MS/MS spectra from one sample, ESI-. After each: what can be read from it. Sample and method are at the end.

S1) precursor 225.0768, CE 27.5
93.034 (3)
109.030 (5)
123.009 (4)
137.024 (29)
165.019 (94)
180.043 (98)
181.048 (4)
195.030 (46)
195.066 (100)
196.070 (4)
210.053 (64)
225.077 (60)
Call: Ion C11H13O5-, likely [M-H]- of C11H14O5; structure open. Likely class: Organooxygen compounds.
Fragment ions: m/z 225.077 C11H13O5- (precursor) | m/z 210.053 C10H10O5-• | m/z 195.066 C10H11O4- (CH2O lost) | m/z 195.030 C9H7O5- (C2H6 lost) | m/z 180.043 C9H8O4-• | m/z 165.019 C8H5O4- (C3H8O lost) | m/z 137.024 C7H5O3- (C4H8O2 lost) | m/z 109.030 C6H5O2- (C5H8O3 lost)
Possible structures for C11H14O5 [M-H]- (probability): 16% COc1cc(C(=O)CCO)cc(OC)c1O | 3% COc1cc(C(=O)CCO)cc(CO)c1O | 3% 3-hydroxy-1-(2-hydroxy-4,5-dimethoxyphenyl)propan-1-one, COc1cc(O)c(C(=O)CCO)cc1OC | 78% none of these

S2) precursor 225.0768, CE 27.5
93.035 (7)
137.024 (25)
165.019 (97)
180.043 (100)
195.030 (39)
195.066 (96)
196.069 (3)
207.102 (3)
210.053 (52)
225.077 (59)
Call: Ion C11H13O5-, likely [M-H]- of C11H14O5; structure open. Likely class: Organooxygen compounds.
Fragment ions: m/z 225.077 C11H13O5- (precursor) | m/z 210.053 C10H10O5-• | m/z 195.066 C10H11O4- (CH2O lost) | m/z 195.030 C9H7O5- (C2H6 lost) | m/z 180.043 C9H8O4-• | m/z 165.019 C8H5O4- (C3H8O lost) | m/z 137.024 C7H5O3- (C4H8O2 lost) | m/z 93.035 C6H5O- (C5H8O4 lost)
Possible structures for C11H14O5 [M-H]- (probability): 16% COc1cc(C(=O)CCO)cc(OC)c1O | 3% COc1cc(C(=O)CCO)cc(CO)c1O | 3% 3-hydroxy-1-(2-hydroxy-4,5-dimethoxyphenyl)propan-1-one, COc1cc(O)c(C(=O)CCO)cc1OC | 78% none of these

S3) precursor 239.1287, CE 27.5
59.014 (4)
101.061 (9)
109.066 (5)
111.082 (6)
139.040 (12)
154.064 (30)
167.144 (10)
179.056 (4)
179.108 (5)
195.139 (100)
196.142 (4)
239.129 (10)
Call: Ion C13H19O4-, likely [M-H]- of C13H20O4; structure open.
Fragment ions: m/z 239.129 C13H19O4- (precursor) | m/z 195.139 C12H19O2- (CO2 lost) | m/z 179.108 C11H15O2- (C2H4O2 lost) | m/z 167.144 C11H19O- (C2O3 lost) | m/z 154.064 C8H10O3-• | m/z 139.040 C7H7O3- (C6H12O lost) | m/z 111.082 C7H11O- (C6H8O3 lost) | m/z 109.066 C7H9O- (C6H10O3 lost) | m/z 101.061 C5H9O2- (C8H10O2 lost) | m/z 59.014 C2H3O2- (C11H16O2 lost)
Possible structures for C13H20O4 [M-H]- (probability): 7% CC(C)CC(=O)C1=C(O)C(CC(C)C)OC1=O | 7% CC(C)(C)C(=O)C1(O)OC(=O)C=C1C(C)(C)C (in silico) | 86% none of these

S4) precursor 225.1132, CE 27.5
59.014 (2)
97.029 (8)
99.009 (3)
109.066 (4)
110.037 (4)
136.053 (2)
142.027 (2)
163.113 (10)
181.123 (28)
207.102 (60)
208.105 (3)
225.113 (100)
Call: The ion is C12H17O4-.
Fragment ions: m/z 225.113 C12H17O4- (precursor) | m/z 207.102 C12H15O3- (H2O lost) | m/z 181.123 C11H17O2- (CO2 lost) | m/z 163.113 C11H15O- (CH2O3 lost) | m/z 109.066 C7H9O- (C5H8O3 lost) | m/z 99.009 C4H3O3- (C8H14O lost) | m/z 97.029 C5H5O2- (C7H12O2 lost)

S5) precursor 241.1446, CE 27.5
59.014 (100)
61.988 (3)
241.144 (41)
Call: Ion C13H21O4-, likely [M-H]- of C13H22O4; structure open.
Fragment ions: m/z 241.144 C13H21O4- (precursor) | m/z 59.014 C2H3O2- (C11H18O2 lost)

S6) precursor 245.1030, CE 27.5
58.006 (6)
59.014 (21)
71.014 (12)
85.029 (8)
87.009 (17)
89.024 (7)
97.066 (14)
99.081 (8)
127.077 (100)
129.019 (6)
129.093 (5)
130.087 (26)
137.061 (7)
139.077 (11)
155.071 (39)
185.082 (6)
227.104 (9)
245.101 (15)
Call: Ion C11H17O6-, likely [M-H]- of C11H18O6; structure open.
Fragment ions: m/z 155.071 C8H11O3- (C3H6O3 lost) | m/z 139.077 C8H11O2- (C3H6O4 lost) | m/z 137.061 C8H9O2- (C3H8O4 lost) | m/z 129.093 C7H13O2- (C4H4O4 lost) | m/z 129.019 C5H5O4- (C6H12O2 lost) | m/z 127.077 C7H11O2- (C4H6O4 lost) | m/z 99.081 C6H11O- (C5H6O5 lost) | m/z 97.066 C6H9O- (C5H8O5 lost) | m/z 89.024 C3H5O3- (C8H12O3 lost) | m/z 87.009 C3H3O3- (C8H14O3 lost) | m/z 85.029 C4H5O2- (C7H12O4 lost) | m/z 71.014 C3H3O2- (C8H14O4 lost) | m/z 59.014 C2H3O2- (C9H14O4 lost)

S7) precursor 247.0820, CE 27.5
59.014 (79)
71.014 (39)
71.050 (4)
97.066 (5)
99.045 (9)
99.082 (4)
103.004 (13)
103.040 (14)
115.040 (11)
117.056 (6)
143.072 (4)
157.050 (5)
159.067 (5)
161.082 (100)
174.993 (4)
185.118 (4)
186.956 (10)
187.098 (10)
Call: Ion C10H15O7-, likely [M-H]- of C10H16O7; structure open.
Fragment ions: m/z 161.082 C7H13O4- (C3H2O3 lost) | m/z 159.067 C7H11O4- (C3H4O3 lost) | m/z 143.072 C7H11O3- (C3H4O4 lost) | m/z 117.056 C5H9O3- (C5H6O4 lost) | m/z 115.040 C5H7O3- (C5H8O4 lost) | m/z 103.040 C4H7O3- (C6H8O4 lost) | m/z 103.004 C3H3O4- (C7H12O3 lost) | m/z 99.045 C5H7O2- (C5H8O5 lost) | m/z 97.066 C6H9O- (C4H6O6 lost) | m/z 71.014 C3H3O2- (C7H12O5 lost) | m/z 59.014 C2H3O2- (C8H12O5 lost)

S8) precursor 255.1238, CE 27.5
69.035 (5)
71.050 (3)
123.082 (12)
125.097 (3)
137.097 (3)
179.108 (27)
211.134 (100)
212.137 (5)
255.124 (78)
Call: Ion C13H19O5-, likely [M-H]- of C13H20O5; structure open.
Fragment ions: m/z 255.124 C13H19O5- (precursor) | m/z 211.134 C12H19O3- (CO2 lost) | m/z 179.108 C11H15O2- (C2H4O3 lost) | m/z 123.082 C8H11O- (C5H8O4 lost) | m/z 69.035 C4H5O- (C9H14O4 lost)

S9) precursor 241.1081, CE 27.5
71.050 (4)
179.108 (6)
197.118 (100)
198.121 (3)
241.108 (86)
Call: Ion C12H17O5-, likely [M-H]- of C12H18O5; structure open.
Fragment ions: m/z 241.108 C12H17O5- (precursor) | m/z 197.118 C11H17O3- (CO2 lost) | m/z 179.108 C11H15O2- (CH2O3 lost)

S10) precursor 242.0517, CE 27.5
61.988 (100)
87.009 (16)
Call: Formula only (level 4): ion C6H12NO9-; adduct uncertain.
Fragment ions: m/z 87.009 C3H3O3- (C3H9NO6 lost)

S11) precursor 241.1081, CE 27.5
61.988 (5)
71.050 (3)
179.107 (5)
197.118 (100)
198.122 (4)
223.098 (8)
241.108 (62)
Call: Ion C12H17O5-, likely [M-H]- of C12H18O5; structure open.
Fragment ions: m/z 241.108 C12H17O5- (precursor) | m/z 223.098 C12H15O4- (H2O lost) | m/z 197.118 C11H17O3- (CO2 lost) | m/z 179.107 C11H15O2- (CH2O3 lost)

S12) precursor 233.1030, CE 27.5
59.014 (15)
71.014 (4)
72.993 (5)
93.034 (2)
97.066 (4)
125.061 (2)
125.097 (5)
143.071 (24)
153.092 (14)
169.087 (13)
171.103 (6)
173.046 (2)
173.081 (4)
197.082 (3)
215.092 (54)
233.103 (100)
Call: Ion C10H17O6-, likely [M-H]- of C10H18O6; structure open.
Fragment ions: m/z 233.103 C10H17O6- (precursor) | m/z 215.092 C10H15O5- (H2O lost) | m/z 197.082 C10H13O4- (2 H2O lost) | m/z 173.046 C7H9O5- (C3H8O lost) | m/z 171.103 C9H15O3- (CH2O3 lost) | m/z 169.087 C9H13O3- (CH2O2 + H2O lost) | m/z 153.092 C9H13O2- (CH4O4 lost) | m/z 143.071 C7H11O3- (C3H6O3 lost) | m/z 125.097 C8H13O- (C2H4O5 lost) | m/z 125.061 C7H9O2- (C3H8O4 lost) | m/z 97.066 C6H9O- (C4H8O5 lost) | m/z 72.993 C2HO3- (C8H16O3 lost) | m/z 71.014 C3H3O2- (C7H14O4 lost) | m/z 59.014 C2H3O2- (C8H14O4 lost)
Possible structures for C10H18O6 [M-H]- (probability): 15% O=C(O)CCCCCC(O)CC(O)C(=O)O (in silico) | 85% none of these

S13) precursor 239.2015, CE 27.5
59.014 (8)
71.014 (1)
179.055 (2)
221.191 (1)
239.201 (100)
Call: Ion C15H27O2-, likely [M-H]- of C15H28O2; structure open.
Fragment ions: m/z 239.201 C15H27O2- (precursor) | m/z 221.191 C15H25O- (H2O lost) | m/z 71.014 C3H3O2- (C12H24 lost) | m/z 59.014 C2H3O2- (C13H24 lost)

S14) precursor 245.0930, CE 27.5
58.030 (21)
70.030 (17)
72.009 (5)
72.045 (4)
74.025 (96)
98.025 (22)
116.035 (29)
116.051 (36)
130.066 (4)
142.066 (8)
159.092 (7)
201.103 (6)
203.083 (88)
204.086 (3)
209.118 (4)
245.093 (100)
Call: Neutral formula C13H14N2O3 ([M-H]-); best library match N-Acetyltryptophan, SMILES CC(=O)NC(Cc1c[nH]c2ccccc12)C(=O)O. Belongs to Organic acids and derivatives / Carboxylic acids and derivatives.
Fragment ions: m/z 245.093 C13H13N2O3- (precursor) | m/z 203.083 C11H11N2O2- (C2H2O lost) | m/z 201.103 C12H13N2O- (CO2 lost) | m/z 159.092 C10H11N2- (C3H2O3 lost) | m/z 142.066 C10H8N- (C3H5NO3 lost) | m/z 130.066 C9H8N- (*Cc1c[nH]c2ccccc12) | m/z 116.051 C8H6N- (*c1c[nH]c2ccccc12) | m/z 116.035 C4H6NO3- (*C(NC(C)=O)C(=O)O) | m/z 98.025 C4H4NO2- (C9H9NO lost) | m/z 74.025 C2H4NO2- glycinate | m/z 72.045 C3H6NO- (C10H7NO2 lost) | m/z 72.009 C2H2NO2- (C11H11NO lost) | m/z 70.030 C3H4NO- (C10H9NO2 lost) | m/z 58.030 C2H4NO- (C11H9NO2 lost)

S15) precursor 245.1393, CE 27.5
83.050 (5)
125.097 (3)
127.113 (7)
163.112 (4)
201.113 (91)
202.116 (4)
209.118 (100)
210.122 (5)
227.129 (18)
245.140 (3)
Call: Ion C12H21O5-, likely [M-H]- of C12H22O5; structure open.
Fragment ions: m/z 245.140 C12H21O5- (precursor) | m/z 227.129 C12H19O4- (H2O lost) | m/z 209.118 C12H17O3- (2 H2O lost) | m/z 201.113 C10H17O4- (C2H4O lost) | m/z 127.113 C8H15O- (C4H6O4 lost) | m/z 83.050 C5H7O- (C7H14O4 lost)

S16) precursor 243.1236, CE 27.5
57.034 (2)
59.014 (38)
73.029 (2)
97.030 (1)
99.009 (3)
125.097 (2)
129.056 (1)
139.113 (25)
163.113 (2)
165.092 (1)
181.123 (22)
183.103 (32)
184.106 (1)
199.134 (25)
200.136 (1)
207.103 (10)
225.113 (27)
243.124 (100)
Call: The ion is C12H19O5-.
Fragment ions: m/z 243.124 C12H19O5- (precursor) | m/z 225.113 C12H17O4- (H2O lost) | m/z 207.103 C12H15O3- (2 H2O lost) | m/z 199.134 C11H19O3- (CO2 lost) | m/z 183.103 C10H15O3- (C2H4O2 lost) | m/z 181.123 C11H17O2- (CH2O3 lost) | m/z 163.113 C11H15O- (CH4O4 lost) | m/z 139.113 C9H15O- (C3H4O4 lost) | m/z 129.056 C6H9O3- (C6H10O2 lost) | m/z 125.097 C8H13O- (C4H6O4 lost) | m/z 99.009 C4H3O3- (C8H16O2 lost) | m/z 73.029 C3H5O2- (C9H14O3 lost) | m/z 59.014 C2H3O2- (C10H16O3 lost) | m/z 57.034 C3H5O- (C9H14O4 lost)

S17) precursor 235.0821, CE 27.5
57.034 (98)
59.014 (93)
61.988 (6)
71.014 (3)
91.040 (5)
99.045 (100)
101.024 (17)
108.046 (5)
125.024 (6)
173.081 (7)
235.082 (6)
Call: Ion C9H15O7-, likely [M-H]- of C9H16O7; structure open.
Fragment ions: m/z 235.082 C9H15O7- (precursor) | m/z 125.024 C6H5O3- (C3H10O4 lost) | m/z 101.024 C4H5O3- (C5H10O4 lost) | m/z 99.045 C5H7O2- (C4H8O5 lost) | m/z 91.040 C3H7O3- (C6H8O4 lost) | m/z 59.014 C2H3O2- (C7H12O5 lost) | m/z 57.034 C3H5O- (C6H10O6 lost)

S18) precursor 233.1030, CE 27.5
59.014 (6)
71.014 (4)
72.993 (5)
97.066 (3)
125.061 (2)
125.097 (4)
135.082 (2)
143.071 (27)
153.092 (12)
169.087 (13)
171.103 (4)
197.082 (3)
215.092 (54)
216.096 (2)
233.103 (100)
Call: Ion C10H17O6-, likely [M-H]- of C10H18O6; structure open.
Fragment ions: m/z 233.103 C10H17O6- (precursor) | m/z 215.092 C10H15O5- (H2O lost) | m/z 197.082 C10H13O4- (2 H2O lost) | m/z 171.103 C9H15O3- (CH2O3 lost) | m/z 169.087 C9H13O3- (CH2O2 + H2O lost) | m/z 153.092 C9H13O2- (CH4O4 lost) | m/z 143.071 C7H11O3- (C3H6O3 lost) | m/z 125.097 C8H13O- (C2H4O5 lost) | m/z 125.061 C7H9O2- (C3H8O4 lost) | m/z 97.066 C6H9O- (C4H8O5 lost) | m/z 72.993 C2HO3- (C8H16O3 lost) | m/z 71.014 C3H3O2- (C7H14O4 lost) | m/z 59.014 C2H3O2- (C8H14O4 lost)
Possible structures for C10H18O6 [M-H]- (probability): 15% O=C(O)CCCCCC(O)CC(O)C(=O)O (in silico) | 85% none of these

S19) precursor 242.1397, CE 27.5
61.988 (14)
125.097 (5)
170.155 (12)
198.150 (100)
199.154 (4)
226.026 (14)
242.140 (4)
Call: The ion is C12H20NO4-. Likely class: Carboxylic acids and derivatives.
Fragment ions: m/z 242.140 C12H20NO4- (precursor) | m/z 198.150 C11H20NO2- (CO2 lost) | m/z 170.155 C10H20NO- (C2O3 lost) | m/z 125.097 C8H13O- (C4H7NO3 lost)

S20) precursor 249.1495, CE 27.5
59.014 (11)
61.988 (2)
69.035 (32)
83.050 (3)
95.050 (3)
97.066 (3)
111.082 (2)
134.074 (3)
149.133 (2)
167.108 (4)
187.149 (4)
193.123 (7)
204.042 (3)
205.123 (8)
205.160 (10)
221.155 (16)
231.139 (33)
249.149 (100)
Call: Ion C15H21O3-, likely [M-H]- of C15H22O3; structure open. Likely class: Fatty Acyls.
Fragment ions: m/z 249.149 C15H21O3- (precursor) | m/z 231.139 C15H19O2- (H2O lost) | m/z 221.155 C14H21O2- (CO lost) | m/z 205.160 C14H21O- (CO2 lost) | m/z 205.123 C13H17O2- (C2H4O lost) | m/z 193.123 C12H17O2- (C3H4O lost) | m/z 187.149 C14H19- (CH2O3 lost) | m/z 167.108 C10H15O2- (C5H6O lost) | m/z 111.082 C7H11O- (C8H10O2 lost) | m/z 97.066 C6H9O- (C9H12O2 lost) | m/z 95.050 C6H7O- (C9H14O2 lost) | m/z 83.050 C5H7O- (C10H14O2 lost) | m/z 69.035 C4H5O- (C11H16O2 lost) | m/z 59.014 C2H3O2- (C13H18O lost)

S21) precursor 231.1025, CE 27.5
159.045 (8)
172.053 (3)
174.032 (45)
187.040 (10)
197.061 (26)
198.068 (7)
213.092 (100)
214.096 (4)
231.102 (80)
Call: Ion C14H15O3-, likely [M-H]- of C14H16O3; structure open.
Fragment ions: m/z 231.102 C14H15O3- (precursor) | m/z 213.092 C14H13O2- (H2O lost) | m/z 197.061 C13H9O2- (CH6O lost) | m/z 187.040 C11H7O3- (C3H8 lost) | m/z 174.032 C10H6O3-• | m/z 159.045 C10H7O2- (C4H8O lost)

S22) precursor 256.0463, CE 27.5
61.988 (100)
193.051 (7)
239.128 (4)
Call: Tentative composition C10H10NO7-.

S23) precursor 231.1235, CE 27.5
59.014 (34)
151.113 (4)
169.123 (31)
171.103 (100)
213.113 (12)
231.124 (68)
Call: The ion is C11H19O5-. Likely class: Hydroxy acids and derivatives.
Fragment ions: m/z 231.124 C11H19O5- (precursor) | m/z 213.113 C11H17O4- (H2O lost) | m/z 171.103 C9H15O3- (C2H4O2 lost) | m/z 169.123 C10H17O2- (CH2O3 lost) | m/z 59.014 C2H3O2- (C9H16O3 lost)

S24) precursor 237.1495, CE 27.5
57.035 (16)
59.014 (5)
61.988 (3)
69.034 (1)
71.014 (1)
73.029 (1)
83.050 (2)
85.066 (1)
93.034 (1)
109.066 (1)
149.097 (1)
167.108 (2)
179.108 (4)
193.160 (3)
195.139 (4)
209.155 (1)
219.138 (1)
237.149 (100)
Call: The ion is C14H21O3-.
Fragment ions: m/z 237.149 C14H21O3- (precursor) | m/z 195.139 C12H19O2- (C2H2O lost) | m/z 193.160 C13H21O- (CO2 lost) | m/z 179.108 C11H15O2- (C3H6O lost) | m/z 167.108 C10H15O2- (C4H6O lost) | m/z 149.097 C10H13O- (C4H8O2 lost) | m/z 109.066 C7H9O- (C7H12O2 lost) | m/z 85.066 C5H9O- (C9H12O2 lost) | m/z 83.050 C5H7O- (C9H14O2 lost) | m/z 73.029 C3H5O2- (C11H16O lost) | m/z 71.014 C3H3O2- (C11H18O lost) | m/z 59.014 C2H3O2- (C12H18O lost) | m/z 57.035 C3H5O- (C11H16O2 lost)

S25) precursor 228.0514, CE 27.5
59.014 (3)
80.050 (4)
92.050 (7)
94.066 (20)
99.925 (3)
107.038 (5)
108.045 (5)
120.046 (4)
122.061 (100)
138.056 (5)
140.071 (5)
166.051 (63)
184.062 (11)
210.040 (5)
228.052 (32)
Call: Ion C9H10NO6-, likely [M-H]- of C9H11NO6; structure open. Likely class: Carboxylic acids and derivatives.
Fragment ions: m/z 228.052 C9H10NO6- (precursor) | m/z 184.062 C8H10NO4- (CO2 lost) | m/z 166.051 C8H8NO3- (CH2O3 lost) | m/z 140.071 C7H10NO2- (C2O4 lost) | m/z 138.056 C7H8NO2- (C2H2O4 lost) | m/z 122.061 C7H8NO- (C2H2O5 lost) | m/z 108.045 C6H6NO- (C3H4O5 lost) | m/z 94.066 C6H8N- (C3H2O6 lost) | m/z 92.050 C6H6N- (C3H4O6 lost) | m/z 80.050 C5H6N- (C4H4O6 lost)
Possible structures for C9H11NO6 [M-H]- (probability): 16% 2-aminobicyclo[3.1.0]hexane-2,4,6-tricarboxylic acid, NC1(C(=O)O)CC(C(=O)O)C2C(C(=O)O)C21 | 5% 5-(L-alanin-3-yl)-2-hydroxy-cis,cis-muconate 6-semialdehyde, NC(CC(C=O)=CC=C(O)C(=O)O)C(=O)O | 3% 4-(L-alanin-3-yl)-2-hydroxy-cis,cis-muconate 6-semialdehyde, NC(CC(=CC=O)C=C(O)C(=O)O)C(=O)O | 76% none of these

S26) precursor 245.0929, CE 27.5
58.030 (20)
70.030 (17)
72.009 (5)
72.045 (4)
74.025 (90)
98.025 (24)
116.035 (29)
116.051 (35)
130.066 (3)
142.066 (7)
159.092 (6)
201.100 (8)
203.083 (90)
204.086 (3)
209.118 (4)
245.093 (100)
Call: N-Acetyltryptophan, C13H14N2O3, [M-H]-, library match (level 2). SMILES CC(=O)NC(Cc1c[nH]c2ccccc12)C(=O)O. Belongs to Organic acids and derivatives > Carboxylic acids and derivatives.
Fragment ions: m/z 245.093 C13H13N2O3- (precursor) | m/z 203.083 C11H11N2O2- (C2H2O lost) | m/z 159.092 C10H11N2- (C3H2O3 lost) | m/z 142.066 C10H8N- (C3H5NO3 lost) | m/z 130.066 C9H8N- (*Cc1c[nH]c2ccccc12) | m/z 116.051 C8H6N- (*c1c[nH]c2ccccc12) | m/z 116.035 C4H6NO3- (*C(NC(C)=O)C(=O)O) | m/z 98.025 C4H4NO2- (C9H9NO lost) | m/z 74.025 C2H4NO2- glycinate | m/z 72.045 C3H6NO- (C10H7NO2 lost) | m/z 72.009 C2H2NO2- (C11H11NO lost) | m/z 70.030 C3H4NO- (C10H9NO2 lost) | m/z 58.030 C2H4NO- (C11H9NO2 lost)

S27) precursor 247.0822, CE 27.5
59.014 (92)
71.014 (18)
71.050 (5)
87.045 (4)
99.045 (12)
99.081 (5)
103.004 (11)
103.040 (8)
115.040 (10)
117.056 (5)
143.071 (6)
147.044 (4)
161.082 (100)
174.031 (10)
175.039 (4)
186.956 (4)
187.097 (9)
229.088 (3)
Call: Ion C10H15O7-, likely [M-H]- of C10H16O7; structure open.
Fragment ions: m/z 161.082 C7H13O4- (C3H2O3 lost) | m/z 117.056 C5H9O3- (C5H6O4 lost) | m/z 115.040 C5H7O3- (C5H8O4 lost) | m/z 103.040 C4H7O3- (C6H8O4 lost) | m/z 103.004 C3H3O4- (C7H12O3 lost) | m/z 99.081 C6H11O- (C4H4O6 lost) | m/z 99.045 C5H7O2- (C5H8O5 lost) | m/z 71.050 C4H7O- (C6H8O6 lost) | m/z 71.014 C3H3O2- (C7H12O5 lost) | m/z 59.014 C2H3O2- (C8H12O5 lost)

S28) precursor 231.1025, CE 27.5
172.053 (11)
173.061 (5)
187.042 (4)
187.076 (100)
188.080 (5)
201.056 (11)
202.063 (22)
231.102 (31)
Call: Ion C14H15O3-, likely [M-H]- of C14H16O3; structure open.
Fragment ions: m/z 231.102 C14H15O3- (precursor) | m/z 202.063 C12H10O3-• | m/z 201.056 C12H9O3- (C2H6 lost) | m/z 187.076 C12H11O2- (C2H4O lost) | m/z 173.061 C11H9O2- (C3H6O lost) | m/z 172.053 C11H8O2-•

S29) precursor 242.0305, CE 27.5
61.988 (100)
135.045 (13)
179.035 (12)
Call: The ion is C9H8NO7-. Likely class: Benzene and substituted derivatives.
Fragment ions: m/z 135.045 C8H7O2- (CHNO5 lost)

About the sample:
Organism listed for the study: Canna indica
Acquired on: Q Exactive
Title: Reference metabolome of Canna indica, several tissues, redundant spectra removed
